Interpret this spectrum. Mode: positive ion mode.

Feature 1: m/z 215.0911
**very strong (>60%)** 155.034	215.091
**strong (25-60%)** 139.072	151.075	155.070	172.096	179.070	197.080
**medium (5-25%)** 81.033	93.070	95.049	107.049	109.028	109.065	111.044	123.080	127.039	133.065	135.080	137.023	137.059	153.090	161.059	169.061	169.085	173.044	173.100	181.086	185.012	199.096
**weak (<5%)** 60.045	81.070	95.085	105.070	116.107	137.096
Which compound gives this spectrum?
C10H15O5+; most likely C10H14O5 as [M+H]+. No structure assigned. Confidence 0.94. Retention time: 0.6 min.
Peak assignments: 215.091 = C10H15O5+ (precursor); 197.080 = C10H13O4+ (loss of H2O); 179.070 = C10H11O3+ (loss of 2 H2O); 173.044 = C7H9O5+ (loss of C3H6); 169.085 = C9H13O3+ (loss of CH2O2); 161.059 = C10H9O2+ (loss of 3 H2O); 155.070 = C8H11O3+ (loss of C2H4O2); 155.034 = C7H7O4+ (loss of C3H8O); 153.090 = C9H13O2+ (loss of CH2O3); 151.075 = C9H11O2+ (loss of CH2O2 + H2O); 137.096 = C9H13O+ (loss of CH2O4); 137.059 = C8H9O2+ (loss of C2H6O3); 137.023 = C7H5O3+ (loss of C3H10O2); 135.080 = C9H11O+ (loss of CH4O4); 133.065 = C9H9O+ (loss of CH6O4); 127.039 = C6H7O3+ (loss of C4H8O2); 123.080 = C8H11O+ (loss of C2H4O4); 111.044 = C6H7O2+ (loss of C4H8O3); 109.065 = C7H9O+ (loss of C3H6O4); 109.028 = C6H5O2+ (loss of C4H10O3); 107.049 = C7H7O+ (loss of C3H8O4); 105.070 = C8H9+ (loss of C2H6O5); 95.085 = C7H11+ (loss of C3H4O5); 95.049 = C6H7O+ (loss of C4H8O4); 93.070 = C7H9+ (loss of C3H6O5); 81.070 = C6H9+ (loss of C4H6O5); 81.033 = C5H5O+ (loss of C5H10O4)

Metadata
Species: Alternaria
Acquired on: Q Exactive
Preparation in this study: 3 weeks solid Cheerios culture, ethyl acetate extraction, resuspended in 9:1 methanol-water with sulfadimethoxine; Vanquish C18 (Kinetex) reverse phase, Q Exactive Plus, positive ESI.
Extract: ethyl acetate
Material: fungal culture extract
Method: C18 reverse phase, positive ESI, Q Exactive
Time: 3 weeks
Dataset: Chemical and Genetic Fungal Diversity
